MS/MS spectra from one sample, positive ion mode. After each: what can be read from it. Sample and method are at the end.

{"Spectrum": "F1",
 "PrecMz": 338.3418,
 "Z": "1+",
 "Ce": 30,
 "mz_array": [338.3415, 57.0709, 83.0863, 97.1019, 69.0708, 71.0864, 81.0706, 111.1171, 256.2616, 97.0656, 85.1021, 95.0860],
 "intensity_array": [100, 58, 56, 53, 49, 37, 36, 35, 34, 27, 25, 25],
 "ann": ["C22H44NO+ (precursor)", "C4H9+", "C6H11+", "C7H13+", "C5H9+", "C5H11+", "C6H9+", "C8H15+", "", "C6H9O+", "C6H13+", "C7H11+"]}
Annotation: Level 3: C22H43NO | [M+H]+ | FA 22:1 amide or isomer. Class: fatty acid amide. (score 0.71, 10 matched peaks). Observed at 3.5 min.

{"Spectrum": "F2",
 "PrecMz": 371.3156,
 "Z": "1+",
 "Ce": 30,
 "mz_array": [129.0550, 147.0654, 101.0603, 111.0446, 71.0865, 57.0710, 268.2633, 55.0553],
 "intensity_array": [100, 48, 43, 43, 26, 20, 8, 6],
 "ann": ["C6H9O3+", "C6H11O4+", "C5H9O2+", "C6H7O2+", "C5H11+", "C4H9+ (*CCCC)", "", "C4H7+"]}
Annotation: Level 2: Di(2-ethylhexyl) adipate | C22H42O4 | [M+H]+ | CCC(CCCC)COC(=O)CCCCC(=O)OCC(CC)CCCC. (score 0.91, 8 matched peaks). Observed at 3.5 min.

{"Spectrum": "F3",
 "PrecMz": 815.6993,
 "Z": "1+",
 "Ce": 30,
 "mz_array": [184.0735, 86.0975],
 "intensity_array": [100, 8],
 "ann": ["C5H15NO4P+", "C5H12N+"]}
Annotation: Lipid: SM 42:1;O2 (C47H95N2O6P, [M+H]+). Observed at 3.5 min.

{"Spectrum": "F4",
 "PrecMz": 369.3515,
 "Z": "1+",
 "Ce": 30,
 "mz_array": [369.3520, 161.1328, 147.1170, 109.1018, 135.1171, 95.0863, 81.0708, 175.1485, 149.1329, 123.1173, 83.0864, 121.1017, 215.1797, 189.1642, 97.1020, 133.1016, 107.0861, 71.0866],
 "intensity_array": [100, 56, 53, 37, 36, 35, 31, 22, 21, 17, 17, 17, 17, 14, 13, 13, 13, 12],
 "ann": ["C27H45+ (precursor)", "C12H17+", "C11H15+", "C8H13+", "C10H15+", "C7H11+", "C6H9+", "C13H19+", "C11H17+", "C9H15+", "C6H11+", "C9H13+", "C16H23+", "C14H21+", "C7H13+", "C10H13+", "C8H11+", "C5H11+"]}
Annotation: The ion is C27H45+. Class: Steroids and steroid derivatives. May be an in-source fragment. Estimated probability 1.00. Observed at 3.6 min.

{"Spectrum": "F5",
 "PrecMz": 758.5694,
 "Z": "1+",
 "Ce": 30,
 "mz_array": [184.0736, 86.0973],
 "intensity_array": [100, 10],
 "ann": ["C5H15NO4P+", "C5H12N+"]}
Annotation: [M+H]+ of PC 34:2, C42H80NO8P. Estimated probability 0.92. Observed at 3.6 min.

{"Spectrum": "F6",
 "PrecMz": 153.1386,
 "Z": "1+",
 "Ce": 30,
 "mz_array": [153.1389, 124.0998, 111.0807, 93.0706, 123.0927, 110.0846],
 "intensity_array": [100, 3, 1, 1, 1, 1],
 "ann": ["C9H17N2+ (precursor)", "", "", "C7H9+ (loss of C2H8N2)", "C7H11N2+ (loss of C2H6)", ""]}
Annotation: The ion is C9H17N2+. Estimated probability 0.99. Observed at 3.6 min.

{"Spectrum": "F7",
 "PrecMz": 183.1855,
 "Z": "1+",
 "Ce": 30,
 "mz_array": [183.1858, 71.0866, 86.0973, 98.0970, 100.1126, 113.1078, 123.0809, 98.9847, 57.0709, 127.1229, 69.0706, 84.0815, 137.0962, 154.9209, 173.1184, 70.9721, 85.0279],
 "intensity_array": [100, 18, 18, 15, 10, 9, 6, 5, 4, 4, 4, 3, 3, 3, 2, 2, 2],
 "ann": ["C11H23N2+ (precursor)", "C5H11+", "C5H12N+ (loss of C6H11N)", "C6H12N+ (loss of C5H11N)", "C6H14N+ (loss of C5H9N)", "C6H13N2+ (loss of C5H10)", "", "", "C4H9+", "C7H15N2+ (loss of C4H8)", "C5H9+", "C5H10N+ (loss of C6H13N)", "", "", "", "", ""]}
Annotation: The ion is C11H23N2+. Estimated probability 0.95. Observed at 3.7 min.
Ranked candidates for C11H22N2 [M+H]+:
N,N'-dipentylmethanediimine, CCCCCN=C=NCCCCC, p=10%
other, p=90%

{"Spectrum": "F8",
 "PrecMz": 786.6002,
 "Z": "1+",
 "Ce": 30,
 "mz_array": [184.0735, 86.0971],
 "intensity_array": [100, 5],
 "ann": ["C5H15NO4P+", "C5H12N+"]}
Annotation: Lipid: PC 36:2 (C44H84NO8P, [M+H]+). Only the total of carbons and double bonds is known. Observed at 3.7 min.

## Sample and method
Sample origin: Homo sapiens
MS platform: Thermo Q Exactive Orbitrap
Method: reversed-phase C18, positive mode
Clinical group: healthy control
Material: whole blood
Extract: methanol
Sample metadata: chromatography: Reversed phase; Phenomenex Kinetex C18 (30 x 2.1mm,1.7um); sample source: Whole blood
Project: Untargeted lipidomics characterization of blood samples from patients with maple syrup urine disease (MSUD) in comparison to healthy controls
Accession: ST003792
